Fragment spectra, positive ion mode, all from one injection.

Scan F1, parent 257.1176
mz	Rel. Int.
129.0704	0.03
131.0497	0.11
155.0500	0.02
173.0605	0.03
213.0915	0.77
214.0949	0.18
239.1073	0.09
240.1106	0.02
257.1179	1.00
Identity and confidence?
Ion formula C16H17O3+; adduct and structure open. Estimated probability 1.00. It comes off at 14.7 min.
Assigned peaks: 257.1179 = precursor | 239.1073 = C16H15O2+ | 213.0915 = C14H13O2+ | 131.0497 = C9H7O+

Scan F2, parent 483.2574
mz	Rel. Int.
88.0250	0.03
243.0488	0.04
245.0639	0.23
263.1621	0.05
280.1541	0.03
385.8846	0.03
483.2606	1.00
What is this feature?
Not annotated. It comes off at 14.7 min.

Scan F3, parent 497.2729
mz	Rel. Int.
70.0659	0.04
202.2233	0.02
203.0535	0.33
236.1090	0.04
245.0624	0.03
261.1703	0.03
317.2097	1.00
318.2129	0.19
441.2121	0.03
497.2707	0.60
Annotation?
No annotation. It comes off at 14.7 min.

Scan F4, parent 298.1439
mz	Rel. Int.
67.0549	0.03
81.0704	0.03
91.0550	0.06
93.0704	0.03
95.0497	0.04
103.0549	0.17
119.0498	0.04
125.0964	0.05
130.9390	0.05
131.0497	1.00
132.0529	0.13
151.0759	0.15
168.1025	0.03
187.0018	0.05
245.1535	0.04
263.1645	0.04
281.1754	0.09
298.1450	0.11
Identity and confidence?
Ion formula C18H20NO3+; adduct and structure open. Estimated probability 1.00. It comes off at 14.8 min.
Assigned peaks: 298.1450 = precursor | 151.0759 = C9H11O2+ | 131.0497 = C9H7O+ | 125.0964 = C8H13O+ | 119.0498 = C8H7O+ | 103.0549 = C8H7+ | 91.0550 = C7H7+

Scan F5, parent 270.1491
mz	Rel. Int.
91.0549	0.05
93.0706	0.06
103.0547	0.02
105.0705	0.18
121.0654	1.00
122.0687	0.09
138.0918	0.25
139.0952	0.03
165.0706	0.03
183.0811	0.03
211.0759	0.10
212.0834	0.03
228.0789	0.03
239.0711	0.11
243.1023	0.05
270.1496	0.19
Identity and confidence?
C17H19NO2, seen as [M+H]+: FA 9:4 amide of tyramine. Double-bond position and branching are not determined. It comes off at 14.8 min.
Assigned peaks: 270.1496 = precursor | 138.0918 = C8H12NO+ | 121.0654 = C8H9O+ | 105.0705 = C8H9+ | 103.0547 = C8H7+ | 93.0706 = C7H9+ | 91.0549 = C7H7+

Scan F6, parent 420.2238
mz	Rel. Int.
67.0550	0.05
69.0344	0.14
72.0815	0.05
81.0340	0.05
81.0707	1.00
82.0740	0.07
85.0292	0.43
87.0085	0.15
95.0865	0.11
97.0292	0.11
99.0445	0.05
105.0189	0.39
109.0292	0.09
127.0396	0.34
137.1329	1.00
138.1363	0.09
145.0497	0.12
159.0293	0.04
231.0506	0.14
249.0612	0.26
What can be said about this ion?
Likely formula C19H30O9 ([M+NH4]+, ion C19H34NO9+). Estimated probability 0.96. It comes off at 14.8 min.
Assigned peaks: 249.0612 = C9H13O8+ | 231.0506 = C9H11O7+ | 159.0293 = C6H7O5+ | 145.0497 = C6H9O4+ | 137.1329 = C10H17+ | 127.0396 = C6H7O3+ | 109.0292 = C6H5O2+ | 105.0189 = C3H5O4+ | 99.0445 = C5H7O2+ | 97.0292 = C5H5O2+ | 95.0865 = C7H11+ | 87.0085 = C3H3O3+ | 85.0292 = C4H5O2+ | 81.0707 = C6H9+ | 81.0340 = C5H5O+ | 69.0344 = C4H5O+ | 67.0550 = C5H7+
Chance of each structure for C19H30O9 [M+NH4]+: 44% C=CC(C)(CCC=C(C)C)OC1OC(COC(=O)CC(=O)O)C(O)C(O)C1O | 33% CC(C)=CCCC(C)=CCOC1OC(COC(=O)CC(=O)O)C(O)C(O)C1O | 23% something else

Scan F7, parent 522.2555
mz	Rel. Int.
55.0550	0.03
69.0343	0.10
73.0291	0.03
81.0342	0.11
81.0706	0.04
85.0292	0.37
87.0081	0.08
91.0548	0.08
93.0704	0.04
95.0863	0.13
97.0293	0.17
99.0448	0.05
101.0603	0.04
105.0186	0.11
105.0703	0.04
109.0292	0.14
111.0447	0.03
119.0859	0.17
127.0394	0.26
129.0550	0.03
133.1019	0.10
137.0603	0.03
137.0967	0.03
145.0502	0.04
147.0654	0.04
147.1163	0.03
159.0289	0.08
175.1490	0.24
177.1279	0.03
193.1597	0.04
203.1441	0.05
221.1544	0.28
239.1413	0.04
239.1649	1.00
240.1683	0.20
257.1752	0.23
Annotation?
Likely formula C23H36O12 ([M+NH4]+, ion C23H40NO12+). Estimated probability 0.99. It comes off at 14.8 min.
Assigned peaks: 239.1649 = C14H23O3+ | 221.1544 = C14H21O2+ | 203.1441 = C14H19O+ | 193.1597 = C13H21O+ | 175.1490 = C13H19+ | 159.0289 = C6H7O5+ | 145.0502 = C6H9O4+ | 133.1019 = C10H13+ | 127.0394 = C6H7O3+ | 119.0859 = C9H11+ | 109.0292 = C6H5O2+ | 105.0703 = C8H9+ | 105.0186 = C3H5O4+ | 101.0603 = C5H9O2+ | 99.0448 = C5H7O2+ | 97.0293 = C5H5O2+ | 95.0863 = C7H11+ | 93.0704 = C7H9+ | 91.0548 = C7H7+ | 87.0081 = C3H3O3+ | 85.0292 = C4H5O2+ | 81.0706 = C6H9+ | 81.0342 = C5H5O+ | 69.0343 = C4H5O+

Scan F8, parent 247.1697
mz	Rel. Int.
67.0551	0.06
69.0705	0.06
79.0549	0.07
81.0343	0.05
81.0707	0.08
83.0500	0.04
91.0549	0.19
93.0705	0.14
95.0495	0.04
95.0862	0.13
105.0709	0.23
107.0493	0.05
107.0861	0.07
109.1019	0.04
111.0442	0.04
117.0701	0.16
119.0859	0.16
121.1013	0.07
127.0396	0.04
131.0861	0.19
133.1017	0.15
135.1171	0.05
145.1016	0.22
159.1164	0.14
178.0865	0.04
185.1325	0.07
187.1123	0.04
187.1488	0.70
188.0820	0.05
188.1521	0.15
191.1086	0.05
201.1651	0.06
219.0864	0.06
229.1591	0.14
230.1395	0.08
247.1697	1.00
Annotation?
Ion formula C16H23O2+; adduct and structure open. Estimated probability 1.00. It comes off at 14.8 min.
Assigned peaks: 247.1697 = precursor | 229.1591 = C16H21O+ | 201.1651 = C15H21+ | 191.1086 = C12H15O2+ | 187.1488 = C14H19+ | 187.1123 = C13H15O+ | 145.1016 = C11H13+ | 135.1171 = C10H15+ | 133.1017 = C10H13+ | 131.0861 = C10H11+ | 121.1013 = C9H13+ | 119.0859 = C9H11+ | 117.0701 = C9H9+ | 111.0442 = C6H7O2+ | 109.1019 = C8H13+ | 107.0861 = C8H11+ | 107.0493 = C7H7O+ | 105.0709 = C8H9+ | 95.0862 = C7H11+ | 95.0495 = C6H7O+ | 93.0705 = C7H9+ | 91.0549 = C7H7+ | 83.0500 = C5H7O+ | 81.0707 = C6H9+ | 81.0343 = C5H5O+ | 79.0549 = C6H7+ | 69.0705 = C5H9+ | 67.0551 = C5H7+

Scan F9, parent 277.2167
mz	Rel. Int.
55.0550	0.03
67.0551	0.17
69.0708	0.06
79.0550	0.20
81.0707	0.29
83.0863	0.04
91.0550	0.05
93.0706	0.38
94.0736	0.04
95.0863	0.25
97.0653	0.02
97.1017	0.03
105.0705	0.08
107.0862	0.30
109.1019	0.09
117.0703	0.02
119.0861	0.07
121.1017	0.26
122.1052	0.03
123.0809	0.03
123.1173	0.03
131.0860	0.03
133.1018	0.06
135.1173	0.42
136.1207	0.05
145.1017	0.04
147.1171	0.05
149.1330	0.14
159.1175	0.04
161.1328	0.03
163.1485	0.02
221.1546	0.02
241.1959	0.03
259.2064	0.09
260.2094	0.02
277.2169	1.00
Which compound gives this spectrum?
Ion formula C18H29O2+; adduct and structure open. Estimated probability 1.00. It comes off at 14.8 min.
Assigned peaks: 277.2169 = precursor | 259.2064 = C18H27O+ | 241.1959 = C18H25+ | 221.1546 = C14H21O2+ | 163.1485 = C12H19+ | 161.1328 = C12H17+ | 159.1175 = C12H15+ | 149.1330 = C11H17+ | 147.1171 = C11H15+ | 145.1017 = C11H13+ | 135.1173 = C10H15+ | 133.1018 = C10H13+ | 131.0860 = C10H11+ | 123.1173 = C9H15+ | 123.0809 = C8H11O+ | 121.1017 = C9H13+ | 119.0861 = C9H11+ | 117.0703 = C9H9+ | 109.1019 = C8H13+ | 107.0862 = C8H11+ | 105.0705 = C8H9+ | 97.1017 = C7H13+ | 97.0653 = C6H9O+ | 95.0863 = C7H11+ | 93.0706 = C7H9+ | 91.0550 = C7H7+ | 83.0863 = C6H11+ | 81.0707 = C6H9+ | 79.0550 = C6H7+ | 69.0708 = C5H9+ | 67.0551 = C5H7+ | 55.0550 = C4H7+

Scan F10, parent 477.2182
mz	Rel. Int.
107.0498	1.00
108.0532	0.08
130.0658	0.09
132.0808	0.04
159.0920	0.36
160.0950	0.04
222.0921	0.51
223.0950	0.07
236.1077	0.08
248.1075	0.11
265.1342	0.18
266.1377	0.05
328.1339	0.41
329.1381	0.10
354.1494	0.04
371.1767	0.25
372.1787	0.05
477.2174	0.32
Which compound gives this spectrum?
Likely formula C31H28N2O3 ([M+H]+, ion C31H29N2O3+). Estimated probability 0.91. It comes off at 14.8 min.
Assigned peaks: 477.2174 = precursor | 371.1767 = C24H23N2O2+ | 265.1342 = C17H17N2O+ | 248.1075 = C17H14NO+ | 236.1077 = C16H14NO+ | 222.0921 = C15H12NO+ | 159.0920 = C10H11N2+ | 130.0658 = C9H8N+ | 107.0498 = C7H7O+

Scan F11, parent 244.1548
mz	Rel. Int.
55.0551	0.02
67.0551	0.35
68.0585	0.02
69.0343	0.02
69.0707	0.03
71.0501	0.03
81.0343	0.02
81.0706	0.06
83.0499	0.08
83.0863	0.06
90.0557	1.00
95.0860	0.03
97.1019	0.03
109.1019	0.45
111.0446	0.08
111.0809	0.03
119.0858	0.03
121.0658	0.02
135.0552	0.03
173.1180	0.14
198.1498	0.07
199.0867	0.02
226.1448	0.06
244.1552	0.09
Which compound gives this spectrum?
Ion formula C12H22NO4+; adduct and structure open. Class: Carboxylic acids and derivatives. Estimated probability 1.00. It comes off at 14.8 min.
Assigned peaks: 244.1552 = precursor | 226.1448 = C12H20NO3+ | 198.1498 = C11H20NO2+ | 173.1180 = C9H17O3+ | 111.0446 = C6H7O2+ | 109.1019 = C8H13+ | 90.0557 = C3H8NO2+ | 83.0863 = C6H11+ | 83.0499 = C5H7O+ | 81.0706 = C6H9+ | 67.0551 = C5H7+

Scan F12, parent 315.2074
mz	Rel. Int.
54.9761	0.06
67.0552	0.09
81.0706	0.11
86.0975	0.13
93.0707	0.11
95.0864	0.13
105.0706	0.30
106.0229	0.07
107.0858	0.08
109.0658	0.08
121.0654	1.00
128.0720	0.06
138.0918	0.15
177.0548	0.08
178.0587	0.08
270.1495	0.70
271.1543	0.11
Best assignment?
Likely formula C19H23NO2 ([M+NH4]+, ion C19H27N2O2+). Estimated probability 0.75. It comes off at 14.8 min.
Assigned peaks: 270.1495 = C17H20NO2+ | 138.0918 = C8H12NO+ | 128.0720 = C6H10NO2+ | 121.0654 = C8H9O+ | 109.0658 = C7H9O+ | 107.0858 = C8H11+ | 105.0706 = C8H9+ | 95.0864 = C7H11+ | 93.0707 = C7H9+ | 86.0975 = C5H12N+ | 81.0706 = C6H9+ | 67.0552 = C5H7+

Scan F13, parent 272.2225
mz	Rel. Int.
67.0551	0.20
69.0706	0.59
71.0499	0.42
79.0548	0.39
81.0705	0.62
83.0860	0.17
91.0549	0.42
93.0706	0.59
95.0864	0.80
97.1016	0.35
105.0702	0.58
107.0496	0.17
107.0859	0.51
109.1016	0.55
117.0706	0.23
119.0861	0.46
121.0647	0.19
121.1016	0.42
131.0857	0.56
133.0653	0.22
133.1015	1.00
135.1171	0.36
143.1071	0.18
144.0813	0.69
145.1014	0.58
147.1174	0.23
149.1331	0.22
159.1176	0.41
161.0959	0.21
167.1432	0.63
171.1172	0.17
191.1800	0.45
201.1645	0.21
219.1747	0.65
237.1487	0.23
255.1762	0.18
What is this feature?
Likely formula C15H26O3 ([M+NH4]+, ion C15H30NO3+). Estimated probability 0.94. It comes off at 14.9 min.
Assigned peaks: 219.1747 = C15H23O+ | 201.1645 = C15H21+ | 191.1800 = C14H23+ | 167.1432 = C11H19O+ | 159.1176 = C12H15+ | 149.1331 = C11H17+ | 147.1174 = C11H15+ | 145.1014 = C11H13+ | 143.1071 = C8H15O2+ | 135.1171 = C10H15+ | 133.1015 = C10H13+ | 133.0653 = C9H9O+ | 131.0857 = C10H11+ | 121.1016 = C9H13+ | 121.0647 = C8H9O+ | 119.0861 = C9H11+ | 117.0706 = C9H9+ | 109.1016 = C8H13+ | 107.0859 = C8H11+ | 107.0496 = C7H7O+ | 105.0702 = C8H9+ | 97.1016 = C7H13+ | 95.0864 = C7H11+ | 93.0706 = C7H9+ | 91.0549 = C7H7+ | 83.0860 = C6H11+ | 81.0705 = C6H9+ | 79.0548 = C6H7+ | 71.0499 = C4H7O+ | 69.0706 = C5H9+ | 67.0551 = C5H7+

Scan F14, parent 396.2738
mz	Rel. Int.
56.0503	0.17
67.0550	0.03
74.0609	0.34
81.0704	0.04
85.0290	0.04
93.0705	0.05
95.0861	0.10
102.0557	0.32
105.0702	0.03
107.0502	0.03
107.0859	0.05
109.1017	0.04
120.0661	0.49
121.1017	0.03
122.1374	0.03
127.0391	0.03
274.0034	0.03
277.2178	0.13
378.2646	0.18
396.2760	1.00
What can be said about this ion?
Level 3: related to FA 18:3 amide of threonine, with +O (+15.9949 Da). Likely C22H37NO5, observed as [M+H]+. Suggests an extra oxygen (hydroxylated or oxidized form). The scaffold is a hypothesis. It comes off at 15.0 min.
Assigned peaks: 396.2760 = precursor | 277.2178 = C18H29O2+ | 121.1017 = C9H13+ | 120.0661 = C4H10NO3+ | 109.1017 = C8H13+ | 107.0859 = C8H11+ | 107.0502 = C7H7O+ | 105.0702 = C8H9+ | 102.0557 = C4H8NO2+ | 95.0861 = C7H11+ | 93.0705 = C7H9+ | 81.0704 = C6H9+ | 74.0609 = C3H8NO+ | 67.0550 = C5H7+ | 56.0503 = C3H6N+

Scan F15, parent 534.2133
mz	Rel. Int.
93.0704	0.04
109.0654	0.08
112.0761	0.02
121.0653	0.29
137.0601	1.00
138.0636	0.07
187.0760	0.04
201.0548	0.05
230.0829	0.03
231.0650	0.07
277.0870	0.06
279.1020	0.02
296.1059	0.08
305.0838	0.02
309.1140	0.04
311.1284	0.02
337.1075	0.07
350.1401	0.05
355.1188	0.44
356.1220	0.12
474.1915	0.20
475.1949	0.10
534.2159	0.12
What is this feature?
Ion formula C30H32NO8+; adduct and structure open. Estimated probability 0.98. It comes off at 15.0 min.
Assigned peaks: 534.2159 = precursor | 355.1188 = C20H19O6+ | 350.1401 = C21H20NO4+ | 277.0870 = C18H13O3+ | 201.0548 = C12H9O3+ | 187.0760 = C12H11O2+ | 137.0601 = C8H9O2+ | 121.0653 = C8H9O+ | 109.0654 = C7H9O+ | 93.0704 = C7H9+

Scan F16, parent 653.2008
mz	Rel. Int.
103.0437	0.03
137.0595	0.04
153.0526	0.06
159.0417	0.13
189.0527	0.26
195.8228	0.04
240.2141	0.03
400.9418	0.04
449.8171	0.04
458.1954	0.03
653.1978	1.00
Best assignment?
Unknown. It comes off at 15.0 min.

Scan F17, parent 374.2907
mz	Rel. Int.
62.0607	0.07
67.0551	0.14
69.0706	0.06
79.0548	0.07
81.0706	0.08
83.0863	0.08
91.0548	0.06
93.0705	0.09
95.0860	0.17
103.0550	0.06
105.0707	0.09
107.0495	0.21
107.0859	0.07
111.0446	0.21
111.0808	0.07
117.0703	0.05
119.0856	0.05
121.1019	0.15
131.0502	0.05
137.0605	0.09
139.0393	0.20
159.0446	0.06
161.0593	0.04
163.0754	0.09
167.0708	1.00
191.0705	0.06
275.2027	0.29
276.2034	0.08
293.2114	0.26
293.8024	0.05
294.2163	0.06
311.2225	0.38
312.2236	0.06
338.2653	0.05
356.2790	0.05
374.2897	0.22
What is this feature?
Ion formula probably C20H40NO5+. Estimated probability 0.82. It comes off at 15.0 min.
Assigned peaks: 374.2897 = precursor | 311.2225 = C18H31O4+ | 275.2027 = C18H27O2+ | 167.0708 = C9H11O3+ | 163.0754 = C10H11O2+ | 139.0393 = C7H7O3+ | 137.0605 = C8H9O2+ | 131.0502 = C9H7O+ | 121.1019 = C9H13+ | 119.0856 = C9H11+ | 117.0703 = C9H9+ | 111.0808 = C7H11O+ | 111.0446 = C6H7O2+ | 107.0859 = C8H11+ | 107.0495 = C7H7O+ | 105.0707 = C8H9+ | 103.0550 = C8H7+ | 95.0860 = C7H11+ | 93.0705 = C7H9+ | 91.0548 = C7H7+ | 83.0863 = C6H11+ | 81.0706 = C6H9+ | 79.0548 = C6H7+ | 69.0706 = C5H9+ | 67.0551 = C5H7+ | 62.0607 = C2H8NO+

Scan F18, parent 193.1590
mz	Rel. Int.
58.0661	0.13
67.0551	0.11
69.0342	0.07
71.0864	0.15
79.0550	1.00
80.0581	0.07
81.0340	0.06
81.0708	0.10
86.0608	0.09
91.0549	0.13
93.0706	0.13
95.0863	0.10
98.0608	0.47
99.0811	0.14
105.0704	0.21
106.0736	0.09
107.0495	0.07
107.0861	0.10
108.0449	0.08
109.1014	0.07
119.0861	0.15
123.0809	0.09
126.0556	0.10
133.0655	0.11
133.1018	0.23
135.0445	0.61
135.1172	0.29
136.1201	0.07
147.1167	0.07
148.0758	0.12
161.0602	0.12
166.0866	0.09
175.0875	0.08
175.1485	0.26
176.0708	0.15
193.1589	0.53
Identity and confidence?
Ion formula C13H21O+; adduct and structure open. Estimated probability 1.00. It comes off at 15.0 min.
Assigned peaks: 193.1589 = precursor | 175.1485 = C13H19+ | 147.1167 = C11H15+ | 135.1172 = C10H15+ | 133.1018 = C10H13+ | 123.0809 = C8H11O+ | 119.0861 = C9H11+ | 109.1014 = C8H13+ | 107.0861 = C8H11+ | 107.0495 = C7H7O+ | 105.0704 = C8H9+ | 99.0811 = C6H11O+ | 95.0863 = C7H11+ | 93.0706 = C7H9+ | 91.0549 = C7H7+ | 81.0708 = C6H9+ | 81.0340 = C5H5O+ | 79.0550 = C6H7+ | 71.0864 = C5H11+ | 69.0342 = C4H5O+ | 67.0551 = C5H7+

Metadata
Source: Cyrtopodium glutiniferum
Acquired on: Q Exactive Plus
Preparation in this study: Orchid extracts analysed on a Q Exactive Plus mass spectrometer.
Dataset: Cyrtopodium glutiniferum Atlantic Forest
